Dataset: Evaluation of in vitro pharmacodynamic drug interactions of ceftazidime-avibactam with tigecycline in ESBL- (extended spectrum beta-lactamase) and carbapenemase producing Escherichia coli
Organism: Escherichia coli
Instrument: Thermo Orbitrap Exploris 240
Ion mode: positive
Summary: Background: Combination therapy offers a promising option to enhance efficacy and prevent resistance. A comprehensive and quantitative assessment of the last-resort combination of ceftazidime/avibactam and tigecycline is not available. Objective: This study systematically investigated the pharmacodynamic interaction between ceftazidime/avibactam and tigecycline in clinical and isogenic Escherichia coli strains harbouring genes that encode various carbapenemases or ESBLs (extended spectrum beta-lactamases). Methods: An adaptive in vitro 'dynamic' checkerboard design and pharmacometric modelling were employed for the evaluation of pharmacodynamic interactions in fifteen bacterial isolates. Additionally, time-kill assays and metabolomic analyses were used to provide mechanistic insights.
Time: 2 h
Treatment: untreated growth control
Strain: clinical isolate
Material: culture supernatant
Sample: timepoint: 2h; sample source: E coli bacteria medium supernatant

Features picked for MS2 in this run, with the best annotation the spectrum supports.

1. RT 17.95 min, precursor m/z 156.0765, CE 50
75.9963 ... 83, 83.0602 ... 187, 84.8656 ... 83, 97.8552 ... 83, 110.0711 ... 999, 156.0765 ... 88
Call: Ion formula C6H10N3O2+; adduct and structure open. (p = 1.00).
Peaks:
83.0602 = C4H7N2+ (loss of C2H3NO2)
110.0711 = C5H8N3+ (loss of CH2O2)
156.0765 = C6H10N3O2+ (precursor)

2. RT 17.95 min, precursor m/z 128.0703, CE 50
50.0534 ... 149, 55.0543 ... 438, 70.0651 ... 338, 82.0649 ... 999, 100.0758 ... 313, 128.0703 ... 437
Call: Ion C6H10NO2+, likely [M+H]+ of C6H9NO2; structure open. (p = 0.80).
Peaks:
55.0543 = C4H7+ (loss of C2H3NO2)
70.0651 = C4H8N+ (loss of C2H2O2)
82.0649 = C5H8N+ (loss of CH2O2)
100.0758 = C5H10NO+ (loss of CO)
128.0703 = C6H10NO2+ (precursor)

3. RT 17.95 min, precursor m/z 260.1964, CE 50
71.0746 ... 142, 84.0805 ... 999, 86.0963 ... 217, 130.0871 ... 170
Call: Ion C12H26N3O3+, likely [M+H]+ of C12H25N3O3; structure open. Class: Carboxylic acids and derivatives. (p = 0.97).
Ranked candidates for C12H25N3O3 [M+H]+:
leucyllysine, CC(C)CC(N)C(=O)NC(CCCCN)C(=O)O, p=0.10
2-amino-6-[(2-amino-4-methylpentanoyl)amino]hexanoic acid, CC(C)CC(N)C(=O)NCCCCC(N)C(=O)O, p=0.05
other, p=0.85
Peaks:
84.0805 = C5H10N+
86.0963 = C5H12N+
130.0871 = C6H12NO2+

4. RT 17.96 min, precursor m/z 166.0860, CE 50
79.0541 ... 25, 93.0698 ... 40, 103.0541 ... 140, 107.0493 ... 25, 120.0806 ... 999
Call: Level 2: Phenylalanine | C9H11NO2 | [M+H]+ | NC(Cc1ccccc1)C(=O)O Isomers are not excluded. (Organic acids and derivatives > Carboxylic acids and derivatives).
Peaks:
79.0541 = C6H7+ (loss of C3H5NO2)
93.0698 = C7H9+ (loss of C2H3NO2)
103.0541 = C8H7+ (loss of CH5NO2)
107.0493 = C7H7O+ (loss of C2H5NO)
120.0806 = C8H10N+ (loss of CH2O2)

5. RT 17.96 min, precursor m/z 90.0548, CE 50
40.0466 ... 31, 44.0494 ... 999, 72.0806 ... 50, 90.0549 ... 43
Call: Ion formula C3H8NO2+; adduct and structure open. (p = 1.00).
Ranked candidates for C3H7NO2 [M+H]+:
Alanine, CC(N)C(=O)O, p=0.05
Sarcosine, CNCC(=O)O, p=0.03
beta-Alanine, NCCC(=O)O, p=0.03
other, p=0.89
Peaks:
44.0494 = C2H6N+ (loss of CH2O2)
90.0549 = C3H8NO2+ (precursor)

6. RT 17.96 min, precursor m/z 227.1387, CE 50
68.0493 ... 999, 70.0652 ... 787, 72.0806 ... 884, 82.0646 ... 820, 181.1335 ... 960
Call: Ion C11H19N2O3+, likely [M+H]+ of C11H18N2O3; structure open. Class: Carboxylic acids and derivatives. (p = 0.89).
Ranked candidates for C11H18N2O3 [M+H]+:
CC(C)C(NC(=O)C1=NCCCC1)C(=O)O (in silico), p=0.10
other, p=0.90
Peaks:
68.0493 = C4H6N+
70.0652 = C4H8N+
72.0806 = C4H10N+
82.0646 = C5H8N+
181.1335 = C10H17N2O+ (loss of CH2O2)

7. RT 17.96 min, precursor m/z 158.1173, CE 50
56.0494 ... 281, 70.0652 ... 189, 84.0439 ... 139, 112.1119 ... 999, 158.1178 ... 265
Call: Ion C8H16NO2+, likely [M+H]+ of C8H15NO2; structure open. Class: Carboxylic acids and derivatives. (p = 0.91).
Peaks:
56.0494 = C3H6N+
70.0652 = C4H8N+ (loss of C4H8O2)
84.0439 = C4H6NO+ (loss of C4H10O)
112.1119 = C7H14N+ (loss of CH2O2)
158.1178 = C8H16NO2+ (precursor)

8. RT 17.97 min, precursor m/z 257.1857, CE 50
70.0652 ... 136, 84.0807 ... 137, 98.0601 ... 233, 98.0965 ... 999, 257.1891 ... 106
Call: Ion formula C13H25N2O3+; adduct and structure open. (p = 0.97).
Peaks:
70.0652 = C4H8N+
84.0807 = C5H10N+
98.0601 = C5H8NO+
98.0965 = C6H12N+

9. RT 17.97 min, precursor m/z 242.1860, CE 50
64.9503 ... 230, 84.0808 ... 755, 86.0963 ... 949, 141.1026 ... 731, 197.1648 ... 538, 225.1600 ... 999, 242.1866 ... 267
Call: Ion C12H24N3O2+, likely [M+H]+ of C12H23N3O2; structure open. (p = 0.72).
Ranked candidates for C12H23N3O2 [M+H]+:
3-(4-aminobutyl)-6-(2-methylpropyl)piperazine-2,5-dione, CC(C)CC1NC(=O)C(CCCCN)NC1=O, p=0.34
3-(4-aminobutyl)-6-[(2S)-butan-2-yl]piperazine-2,5-dione, CCC(C)C1NC(=O)C(CCCCN)NC1=O (in silico), p=0.12
other, p=0.54
Peaks:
84.0808 = C5H10N+
86.0963 = C5H12N+
141.1026 = C7H13N2O+
197.1648 = C11H21N2O+ (loss of CH3NO)
225.1600 = C12H21N2O2+ (loss of NH3)
242.1866 = C12H24N3O2+ (precursor)

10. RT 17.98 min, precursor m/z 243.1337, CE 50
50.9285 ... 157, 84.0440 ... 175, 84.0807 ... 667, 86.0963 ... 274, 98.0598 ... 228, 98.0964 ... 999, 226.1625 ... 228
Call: Ion formula C11H19N2O4+; adduct and structure open. (p = 0.99).
Peaks:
84.0440 = C4H6NO+
84.0807 = C5H10N+
86.0963 = C5H12N+
98.0598 = C5H8NO+
98.0964 = C6H12N+

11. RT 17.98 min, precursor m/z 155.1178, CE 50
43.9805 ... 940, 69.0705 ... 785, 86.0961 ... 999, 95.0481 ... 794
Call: Ion formula C8H15N2O+; adduct and structure open. (p = 0.94).
Peaks:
69.0705 = C5H9+ (loss of C3H6N2O)
86.0961 = C5H12N+ (loss of C3H3NO)
95.0481 = C6H7O+ (loss of C2H8N2)

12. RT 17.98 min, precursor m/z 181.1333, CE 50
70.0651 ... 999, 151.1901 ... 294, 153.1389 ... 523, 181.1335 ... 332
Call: Ion formula C10H17N2O+; adduct and structure open. (p = 0.99).
Ranked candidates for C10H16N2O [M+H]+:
Smipine, O=CN1CCCCC1C1=NCCC1, p=0.08
2-(3,4-dihydro-2H-pyrrol-4-yl)piperidine-1-carbaldehyde, O=CN1CCCCC1C1C=NCC1, p=0.07
other, p=0.85
Peaks:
70.0651 = C4H8N+
153.1389 = C9H17N2+ (loss of CO)
181.1335 = C10H17N2O+ (precursor)

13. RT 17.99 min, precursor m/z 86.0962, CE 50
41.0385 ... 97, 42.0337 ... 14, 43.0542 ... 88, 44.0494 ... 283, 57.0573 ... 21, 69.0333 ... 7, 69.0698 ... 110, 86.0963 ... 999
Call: Ion formula C5H12N+; adduct and structure open. (p = 1.00).
Peaks:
41.0385 = C3H5+ (loss of C2H7N)
42.0337 = C2H4N+ (loss of C3H8)
43.0542 = C3H7+ (loss of C2H5N)
44.0494 = C2H6N+ (loss of C3H6)
69.0698 = C5H9+ (loss of NH3)
86.0963 = C5H12N+ (precursor)

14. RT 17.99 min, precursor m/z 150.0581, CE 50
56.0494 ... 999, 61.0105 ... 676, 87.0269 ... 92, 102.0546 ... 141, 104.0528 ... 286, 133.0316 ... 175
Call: Level 2: Methionine | C5H11NO2S | [M+H]+ | CSCCC(N)C(=O)O Isomers are not excluded. Compound class: Carboxylic acids and derivatives.
Peaks:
56.0494 = C3H6N+ (loss of C2H6O2S)
61.0105 = C2H5S+ (loss of C3H7NO2)
102.0546 = C4H8NO2+ (loss of CH4S)
104.0528 = C4H10NS+ (loss of CH2O2)
133.0316 = C5H9O2S+ (loss of NH3)

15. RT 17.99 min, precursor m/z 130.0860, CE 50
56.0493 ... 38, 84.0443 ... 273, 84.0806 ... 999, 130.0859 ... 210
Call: Ion C6H12NO2+, likely [M+H]+ of C6H11NO2; structure open. Class: Carboxylic acids and derivatives. (p = 0.99).
Ranked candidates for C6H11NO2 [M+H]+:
Pipecolic acid, O=C(O)C1CCCCN1, p=0.35
other, p=0.65
Peaks:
84.0443 = C4H6NO+ (loss of C2H6O)
84.0806 = C5H10N+ (loss of CH2O2)
130.0859 = C6H12NO2+ (precursor)

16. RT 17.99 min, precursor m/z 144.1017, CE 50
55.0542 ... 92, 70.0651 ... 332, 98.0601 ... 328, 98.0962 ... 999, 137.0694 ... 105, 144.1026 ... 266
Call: Ion formula C7H14NO2+; adduct and structure open. (p = 1.00).
Peaks:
55.0542 = C4H7+ (loss of C3H7NO2)
70.0651 = C4H8N+ (loss of C3H6O2)
98.0601 = C5H8NO+ (loss of C2H6O)
98.0962 = C6H12N+ (loss of CH2O2)
144.1026 = C7H14NO2+ (precursor)

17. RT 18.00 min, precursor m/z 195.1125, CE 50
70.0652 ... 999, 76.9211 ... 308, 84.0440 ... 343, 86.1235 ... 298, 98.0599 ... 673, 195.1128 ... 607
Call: Ion formula C10H15N2O2+; adduct and structure open. Class: Carboxylic acids and derivatives. (p = 0.99).
Peaks:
70.0652 = C4H8N+
84.0440 = C4H6NO+
98.0599 = C5H8NO+ (loss of C5H7NO)
195.1128 = C10H15N2O2+ (precursor)

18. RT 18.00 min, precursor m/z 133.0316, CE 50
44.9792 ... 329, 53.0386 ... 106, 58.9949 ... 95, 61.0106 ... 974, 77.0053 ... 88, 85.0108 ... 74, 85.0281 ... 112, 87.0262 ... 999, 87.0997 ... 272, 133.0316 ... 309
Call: Ion formula C5H9O2S+; adduct and structure open. (p = 1.00).
Peaks:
44.9792 = CHS+ (loss of C4H8O2)
53.0386 = C4H5+ (loss of CH4O2S)
58.9949 = C2H3S+ (loss of C3H6O2)
61.0106 = C2H5S+ (loss of C3H4O2)
77.0053 = C2H5OS+ (loss of C3H4O)
85.0108 = C4H5S+ (loss of CH4O2)
85.0281 = C4H5O2+ (loss of CH4S)
87.0262 = C4H7S+ (loss of CH2O2)
133.0316 = C5H9O2S+ (precursor)

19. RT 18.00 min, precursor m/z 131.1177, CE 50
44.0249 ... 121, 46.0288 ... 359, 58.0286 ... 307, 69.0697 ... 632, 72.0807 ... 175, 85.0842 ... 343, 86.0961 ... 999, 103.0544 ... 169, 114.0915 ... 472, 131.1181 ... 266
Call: Ion C6H15N2O+, likely [M+H]+ of C6H14N2O; structure open. Class: Carboxylic acids and derivatives. (p = 0.97).
Ranked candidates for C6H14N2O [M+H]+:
N-(5-aminopentyl)formamide, NCCCCCNC=O, p=0.45
other, p=0.55
Peaks:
46.0288 = CH4NO+ (loss of C5H11N)
58.0286 = C2H4NO+ (loss of C4H11N)
69.0697 = C5H9+ (loss of CH6N2O)
72.0807 = C4H10N+ (loss of C2H5NO)
86.0961 = C5H12N+ (loss of CH3NO)
114.0915 = C6H12NO+ (loss of NH3)
131.1181 = C6H15N2O+ (precursor)

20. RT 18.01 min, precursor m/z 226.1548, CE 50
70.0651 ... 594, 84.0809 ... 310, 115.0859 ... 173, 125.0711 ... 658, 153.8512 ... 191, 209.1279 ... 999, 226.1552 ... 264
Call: Ion C11H20N3O2+, likely [M+H]+ of C11H19N3O2; structure open. Class: Carboxylic acids and derivatives. (p = 0.80).
Ranked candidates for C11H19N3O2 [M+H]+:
NCCCCC1NC(=O)C2CCCN2C1=O, p=0.30
other, p=0.70
Peaks:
70.0651 = C4H8N+
84.0809 = C5H10N+
115.0859 = C5H11N2O+
125.0711 = C6H9N2O+
209.1279 = C11H17N2O2+ (loss of NH3)
226.1552 = C11H20N3O2+ (precursor)

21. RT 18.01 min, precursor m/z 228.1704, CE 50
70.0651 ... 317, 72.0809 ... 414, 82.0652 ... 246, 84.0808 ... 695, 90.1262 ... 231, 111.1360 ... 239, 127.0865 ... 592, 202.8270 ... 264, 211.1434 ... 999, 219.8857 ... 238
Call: Ion formula C11H22N3O2+; adduct and structure open. (p = 0.97).
Peaks:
70.0651 = C4H8N+
72.0809 = C4H10N+
82.0652 = C5H8N+
84.0808 = C5H10N+
127.0865 = C6H11N2O+
211.1434 = C11H19N2O2+ (loss of NH3)

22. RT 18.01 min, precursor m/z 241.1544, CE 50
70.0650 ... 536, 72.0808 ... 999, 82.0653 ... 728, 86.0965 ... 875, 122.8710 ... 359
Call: Ion C12H21N2O3+, likely [M+H]+ of C12H20N2O3; structure open. Class: Carboxylic acids and derivatives. (p = 0.79).
Peaks:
70.0650 = C4H8N+
72.0808 = C4H10N+
82.0653 = C5H8N+
86.0965 = C5H12N+

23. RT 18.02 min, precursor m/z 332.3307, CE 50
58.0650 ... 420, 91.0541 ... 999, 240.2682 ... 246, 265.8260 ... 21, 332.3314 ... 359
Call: Ion formula C23H42N+; adduct and structure open. Class: Benzene and substituted derivatives. (p = 1.00).
Peaks:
58.0650 = C3H8N+
91.0541 = C7H7+
240.2682 = C16H34N+ (loss of C7H8)
332.3314 = C23H42N+ (precursor)

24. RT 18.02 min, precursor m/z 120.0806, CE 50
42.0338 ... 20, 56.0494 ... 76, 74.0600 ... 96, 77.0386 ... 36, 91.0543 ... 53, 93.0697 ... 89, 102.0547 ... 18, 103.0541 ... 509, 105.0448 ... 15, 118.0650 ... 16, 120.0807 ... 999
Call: Ion formula C8H10N+; adduct and structure open. May be an in-source fragment. (p = 1.00).
Peaks:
56.0494 = C3H6N+ (loss of C5H4)
77.0386 = C6H5+ (loss of C2H5N)
91.0543 = C7H7+ (loss of CH3N)
93.0697 = C7H9+ (loss of HCN)
103.0541 = C8H7+ (loss of NH3)
120.0807 = C8H10N+ (precursor)

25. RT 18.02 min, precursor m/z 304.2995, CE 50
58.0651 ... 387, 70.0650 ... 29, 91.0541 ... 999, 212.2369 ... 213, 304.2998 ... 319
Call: [M]+ of C21H38N: Benzododecinium, CCCCCCCCCCCC[N+](C)(C)Cc1ccccc1, or an isomer much like it. Class: Benzene and substituted derivatives. (p = 0.97).
Ranked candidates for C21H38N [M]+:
Benzododecinium, CCCCCCCCCCCC[N+](C)(C)Cc1ccccc1, p=0.97
other, p=0.03
Peaks:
58.0651 = C3H8N+
91.0541 = C7H7+
212.2369 = C14H30N+ (loss of C7H8)
304.2998 = C21H38N+ (precursor)

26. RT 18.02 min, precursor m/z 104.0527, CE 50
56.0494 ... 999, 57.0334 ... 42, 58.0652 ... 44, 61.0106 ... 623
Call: Ion formula C4H10NS+; adduct and structure open. May be an in-source fragment. (p = 1.00).
Peaks:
56.0494 = C3H6N+ (loss of CH4S)
58.0652 = C3H8N+ (loss of CH2S)
61.0106 = C2H5S+ (loss of C2H5N)

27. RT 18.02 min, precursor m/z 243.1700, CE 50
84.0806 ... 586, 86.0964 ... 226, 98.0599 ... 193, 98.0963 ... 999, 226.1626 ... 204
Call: Ion formula C12H23N2O3+; adduct and structure open. (p = 1.00).
Peaks:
84.0806 = C5H10N+
86.0964 = C5H12N+
98.0599 = C5H8NO+
98.0963 = C6H12N+

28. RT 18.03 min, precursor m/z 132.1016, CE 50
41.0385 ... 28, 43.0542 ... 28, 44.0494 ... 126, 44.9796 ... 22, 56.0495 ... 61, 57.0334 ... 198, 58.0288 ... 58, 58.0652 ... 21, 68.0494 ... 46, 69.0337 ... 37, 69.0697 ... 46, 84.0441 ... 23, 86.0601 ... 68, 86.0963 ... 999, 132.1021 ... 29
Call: Level 3: C6H13NO2 | [M+H]+ | Leucine or isomer | CC(C)CC(N)C(=O)O Alternative with the same formula: Norleucine (CCCCC(N)C(=O)O). Belongs to Organic acids and derivatives / Carboxylic acids and derivatives.
Peaks:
41.0385 = C3H5+ (loss of C3H9NO2)
43.0542 = C3H7+ (loss of C3H7NO2)
44.0494 = C2H6N+ (loss of C4H8O2)
69.0697 = C5H9+ (loss of CH5NO2)
86.0963 = C5H12N+ (loss of CH2O2)
132.1021 = C6H14NO2+ (precursor)

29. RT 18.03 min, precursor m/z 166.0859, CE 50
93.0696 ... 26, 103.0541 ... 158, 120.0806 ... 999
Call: C9H11NO2, seen as [M+H]+; assigned to Phenylalanine, NC(Cc1ccccc1)C(=O)O. Class: Carboxylic acids and derivatives. (p = 0.95).
Ranked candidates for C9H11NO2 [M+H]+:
Phenylalanine, NC(Cc1ccccc1)C(=O)O, p=0.95
other, p=0.05
Peaks:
103.0541 = C8H7+ (loss of CH5NO2)
120.0806 = C8H10N+ phenylalanine immonium
